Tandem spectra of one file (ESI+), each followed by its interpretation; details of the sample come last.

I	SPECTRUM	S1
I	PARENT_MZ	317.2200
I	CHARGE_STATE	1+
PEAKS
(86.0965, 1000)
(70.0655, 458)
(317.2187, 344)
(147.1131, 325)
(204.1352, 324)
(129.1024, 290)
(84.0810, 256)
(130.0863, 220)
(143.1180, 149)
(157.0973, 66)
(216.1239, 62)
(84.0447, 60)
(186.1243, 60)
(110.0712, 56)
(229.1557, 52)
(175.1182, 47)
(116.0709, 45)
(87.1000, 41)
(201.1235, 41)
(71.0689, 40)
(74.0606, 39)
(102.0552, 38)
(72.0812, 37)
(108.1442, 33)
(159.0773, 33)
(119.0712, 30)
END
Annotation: Assigned ions: 147.1131 C6H15N2O2+, 86.0965 C5H12N+, 70.0655 C4H8N+. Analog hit: isoleucylisoleucyllysine | CCC(C)C(N)C(=O)NC(C(=O)NC(CCCCN)C(=O)O)C(C)CC | [M+H]+ | delta -56.0626 | -C4H8. (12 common, 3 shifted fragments) That gives C14H28N4O4 ([M+H]+). The scaffold is a hypothesis. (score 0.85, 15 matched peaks). It comes off at 0.9 min.

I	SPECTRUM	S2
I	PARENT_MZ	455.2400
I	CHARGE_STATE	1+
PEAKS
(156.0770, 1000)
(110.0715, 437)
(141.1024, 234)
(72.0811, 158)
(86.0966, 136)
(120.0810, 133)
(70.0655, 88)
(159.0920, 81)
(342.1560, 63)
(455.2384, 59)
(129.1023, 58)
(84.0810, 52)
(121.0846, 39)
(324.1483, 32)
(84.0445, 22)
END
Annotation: Peaks explained: 156.0770 C6H10N3O2+, 141.1024 C7H13N2O+, 110.0715 C5H8N3+. Likely formula C23H30N6O4 ([M+H]+, ion C23H31N6O4+). Class: Polypeptides. Estimated probability 1.00. It comes off at 0.5 min.
Chance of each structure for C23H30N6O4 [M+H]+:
  CCC(C)C(N)C(=O)NC(Cc1c[nH]c2ccccc12)C(=O)NC(Cc1cnc[nH]1)C(=O)O 49%
  CC(C)CC(N)C(=O)NC(Cc1c[nH]c2ccccc12)C(=O)NC(Cc1cnc[nH]1)C(=O)O 10%
  something else 41%

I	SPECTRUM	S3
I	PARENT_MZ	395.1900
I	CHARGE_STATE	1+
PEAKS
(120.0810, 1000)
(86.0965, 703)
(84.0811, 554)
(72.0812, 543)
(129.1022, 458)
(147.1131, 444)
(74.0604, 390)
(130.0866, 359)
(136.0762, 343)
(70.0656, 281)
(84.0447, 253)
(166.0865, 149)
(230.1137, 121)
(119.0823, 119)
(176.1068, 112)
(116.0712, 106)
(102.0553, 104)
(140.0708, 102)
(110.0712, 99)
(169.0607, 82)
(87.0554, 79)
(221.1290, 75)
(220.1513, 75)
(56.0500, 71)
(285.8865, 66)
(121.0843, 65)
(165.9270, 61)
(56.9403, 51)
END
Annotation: Fragments: 120.0810 C8H10N+, 86.0965 C5H12N+, 84.0811 C5H10N+. Likely formula C18H26N4O6 ([M+H]+, ion C18H27N4O6+). Estimated probability 0.91. It comes off at 1.0 min.
Chance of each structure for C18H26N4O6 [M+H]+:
  Val-Asn-Tyr, CC(C)C(N)C(=O)NC(CC(N)=O)C(=O)NC(Cc1ccc(O)cc1)C(=O)O 21%
  something else 79%

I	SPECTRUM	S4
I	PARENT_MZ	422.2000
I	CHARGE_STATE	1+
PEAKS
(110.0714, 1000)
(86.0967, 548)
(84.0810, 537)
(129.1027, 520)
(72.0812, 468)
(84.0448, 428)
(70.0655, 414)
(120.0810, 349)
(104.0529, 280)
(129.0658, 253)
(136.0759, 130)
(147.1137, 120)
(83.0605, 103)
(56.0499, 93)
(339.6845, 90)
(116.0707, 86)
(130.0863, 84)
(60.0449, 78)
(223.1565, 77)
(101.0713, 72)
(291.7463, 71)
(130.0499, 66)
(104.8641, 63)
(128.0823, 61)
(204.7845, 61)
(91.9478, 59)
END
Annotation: Ion formula C17H29N5NaO6+; adduct and structure open. Another ion of the same compound would help confirm this. Estimated probability 0.91. It comes off at 0.6 min.

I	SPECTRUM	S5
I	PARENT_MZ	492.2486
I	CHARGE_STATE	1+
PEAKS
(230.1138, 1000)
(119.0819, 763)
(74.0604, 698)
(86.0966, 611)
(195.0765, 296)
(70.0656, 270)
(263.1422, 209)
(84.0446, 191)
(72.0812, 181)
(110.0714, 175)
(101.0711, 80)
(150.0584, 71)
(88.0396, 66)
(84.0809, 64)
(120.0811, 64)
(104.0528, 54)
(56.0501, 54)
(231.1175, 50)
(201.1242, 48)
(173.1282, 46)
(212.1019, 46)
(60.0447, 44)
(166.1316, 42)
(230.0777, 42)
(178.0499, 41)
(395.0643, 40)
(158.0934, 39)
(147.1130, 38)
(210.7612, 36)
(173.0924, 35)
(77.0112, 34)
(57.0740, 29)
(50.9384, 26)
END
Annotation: Fragment formulas: 230.1138 C9H16N3O4+, 195.0765 C9H11N2O3+, 119.0819 C4H11N2O2+, 86.0966 C5H12N+, 74.0604 C3H8NO+, 70.0656 C4H8N+. Likely formula C20H37N5O7S ([M+H]+, ion C20H38N5O7S+). Estimated probability 0.98. It comes off at 2.0 min.
Chance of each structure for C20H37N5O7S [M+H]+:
  CSCCC(NC(=O)C(CC(C)C)NC(=O)C(CCC(N)=O)NC(=O)C(N)C(C)O)C(=O)O (in silico) 11%
  CCC(C)C(NC(=O)C(CCC(N)=O)NC(=O)C(N)C(C)O)C(=O)NC(CCSC)C(=O)O (in silico) 7%
  something else 82%

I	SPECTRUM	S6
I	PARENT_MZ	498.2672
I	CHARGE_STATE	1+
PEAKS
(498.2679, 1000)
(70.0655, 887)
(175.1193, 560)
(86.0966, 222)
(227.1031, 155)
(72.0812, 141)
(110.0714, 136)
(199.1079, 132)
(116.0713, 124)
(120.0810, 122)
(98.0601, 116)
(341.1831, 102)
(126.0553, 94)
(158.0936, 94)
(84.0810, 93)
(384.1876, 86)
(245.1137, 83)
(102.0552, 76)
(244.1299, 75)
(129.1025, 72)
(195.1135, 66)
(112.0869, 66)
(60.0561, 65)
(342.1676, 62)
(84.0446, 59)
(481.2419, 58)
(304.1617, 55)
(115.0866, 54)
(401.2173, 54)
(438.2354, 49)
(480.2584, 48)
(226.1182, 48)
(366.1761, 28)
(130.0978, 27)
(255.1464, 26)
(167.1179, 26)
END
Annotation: Main product ions: 175.1193 C6H15N4O2+, 70.0655 C4H8N+. Likely formula C21H35N7O7 ([M+H]+, ion C21H36N7O7+). Class: Polypeptides. Estimated probability 0.91. It comes off at 2.2 min.

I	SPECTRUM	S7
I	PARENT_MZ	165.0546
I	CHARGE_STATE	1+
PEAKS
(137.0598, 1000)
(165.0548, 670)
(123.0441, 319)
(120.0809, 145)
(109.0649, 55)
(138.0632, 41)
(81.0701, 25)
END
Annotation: Peaks explained: 137.0598 C8H9O2+, 123.0441 C7H7O2+. The ion is best explained as C9H9O3+. It comes off at 0.8 min.

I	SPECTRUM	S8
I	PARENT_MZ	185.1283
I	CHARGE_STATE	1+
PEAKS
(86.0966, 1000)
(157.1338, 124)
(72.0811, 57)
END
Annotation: Assigned ions: 157.1338 C8H17N2O+, 86.0966 C5H12N+. Ion formula C9H17N2O2+; adduct and structure open. Class: Carboxylic acids and derivatives. Estimated probability 1.00. It comes off at 1.5 min.

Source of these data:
Species: Mus musculus
Acquired on: Q Exactive
Study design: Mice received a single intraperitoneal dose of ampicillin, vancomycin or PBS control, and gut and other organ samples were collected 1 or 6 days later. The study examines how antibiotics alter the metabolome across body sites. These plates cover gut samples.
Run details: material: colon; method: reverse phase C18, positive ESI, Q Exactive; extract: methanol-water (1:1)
Data set: ABX 3D Mouse Plates 1-16
Repository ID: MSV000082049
